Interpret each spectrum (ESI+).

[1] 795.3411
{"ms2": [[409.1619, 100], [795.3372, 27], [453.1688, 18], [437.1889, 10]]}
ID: The ion is C44H52NaO12+. Estimated probability 0.96. It comes off at 0.6 min.

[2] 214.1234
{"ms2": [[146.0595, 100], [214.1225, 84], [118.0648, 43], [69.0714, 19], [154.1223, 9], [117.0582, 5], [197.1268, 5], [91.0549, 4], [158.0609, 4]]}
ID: C14H16NO+; most likely C14H15NO as [M+H]+. No structure assigned. Likely class: Indoles and derivatives. Estimated probability 0.82. It comes off at 0.6 min.
Candidates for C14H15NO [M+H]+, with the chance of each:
- 1-(3-methylbut-2-enyl)indole-3-carbaldehyde, CC(C)=CCn1cc(C=O)c2ccccc21, p=0.44
- 6-(3-methylbut-2-enyl)-1H-indole-3-carbaldehyde, CC(C)=CCc1ccc2c(C=O)c[nH]c2c1, p=0.11
- 1-(2-methylbut-3-en-2-yl)indole-3-carbaldehyde, C=CC(C)(C)n1cc(C=O)c2ccccc21, p=0.09
- 1-(3-methylbut-2-enyl)indole-5-carbaldehyde, CC(C)=CCn1ccc2cc(C=O)ccc21, p=0.05
- something else, p=0.31
Assigned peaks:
- 91.0549 = C7H7+
- 118.0648 = C8H8N+
- 146.0595 = C9H8NO+
- 158.0609 = C10H8NO+
- 214.1225 = C14H16NO+ precursor

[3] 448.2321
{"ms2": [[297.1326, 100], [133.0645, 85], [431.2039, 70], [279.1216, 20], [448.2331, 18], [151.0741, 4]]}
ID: C24H34NO7+; most likely C24H30O7 as [M+NH4]+. No structure assigned. Estimated probability 0.97. It comes off at 0.7 min.
Assigned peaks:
- 133.0645 = C9H9O+
- 279.1216 = C15H19O5+
- 297.1326 = C15H21O6+
- 431.2039 = C24H31O7+
- 448.2331 = C24H34NO7+ precursor

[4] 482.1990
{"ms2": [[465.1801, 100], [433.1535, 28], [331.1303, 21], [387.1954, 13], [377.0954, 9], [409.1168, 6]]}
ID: Unknown. It comes off at 0.8 min.

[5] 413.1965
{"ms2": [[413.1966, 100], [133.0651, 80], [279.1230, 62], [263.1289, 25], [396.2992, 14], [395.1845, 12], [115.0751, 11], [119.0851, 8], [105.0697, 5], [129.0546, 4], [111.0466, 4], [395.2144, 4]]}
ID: The ion is C24H29O6+. Estimated probability 0.92. It comes off at 0.8 min.
Assigned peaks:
- 105.0697 = C8H9+
- 115.0751 = C6H11O2+
- 119.0851 = C9H11+
- 129.0546 = C6H9O3+
- 133.0651 = C9H9O+
- 263.1289 = C15H19O4+
- 279.1230 = C15H19O5+
- 395.1845 = C24H27O5+
- 413.1966 = C24H29O6+ precursor

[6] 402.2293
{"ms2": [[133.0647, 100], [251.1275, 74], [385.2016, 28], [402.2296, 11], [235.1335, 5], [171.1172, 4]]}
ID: Tentative composition C23H32NO5+. Estimated probability 0.67. It comes off at 0.9 min.
Assigned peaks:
- 133.0647 = C9H9O+
- 171.1172 = C13H15+
- 235.1335 = C14H19O3+
- 251.1275 = C14H19O4+
- 385.2016 = C23H29O5+
- 402.2296 = C23H32NO5+ precursor

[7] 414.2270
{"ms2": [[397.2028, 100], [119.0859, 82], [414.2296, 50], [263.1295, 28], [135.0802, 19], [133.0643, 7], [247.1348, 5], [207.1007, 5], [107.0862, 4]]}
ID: The ion is C24H32NO5+. Estimated probability 0.99. It comes off at 0.9 min.
Assigned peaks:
- 107.0862 = C8H11+
- 119.0859 = C9H11+
- 133.0643 = C9H9O+
- 135.0802 = C9H11O+
- 207.1007 = C12H15O3+
- 263.1295 = C18H17NO+•
- 397.2028 = C24H29O5+
- 414.2296 = C24H32NO5+ precursor

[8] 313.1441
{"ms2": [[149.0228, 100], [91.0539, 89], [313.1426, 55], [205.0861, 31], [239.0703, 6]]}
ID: The ion is C19H21O4+. Likely class: Benzene and substituted derivatives. Estimated probability 1.00. It comes off at 1.1 min.
Assigned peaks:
- 91.0539 = C7H7+
- 149.0228 = C8H5O3+
- 205.0861 = C12H13O3+
- 239.0703 = C15H11O3+
- 313.1426 = C19H21O4+ precursor

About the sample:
Source: Mus musculus
Study design: Male C57BL6 mice were fed control or high-fat diet, some given streptozotocin, and some switched back from high-fat to control chow (diet reversal). Plasma, sciatic nerve and dorsal root ganglia were collected at 16 or 24 weeks of age to study effects on neuropathy by lipidomics.
Strain: C57BL/6
Time: 24 weeks of age
Treatment: high-fat diet plus streptozotocin
Material: plasma
Study: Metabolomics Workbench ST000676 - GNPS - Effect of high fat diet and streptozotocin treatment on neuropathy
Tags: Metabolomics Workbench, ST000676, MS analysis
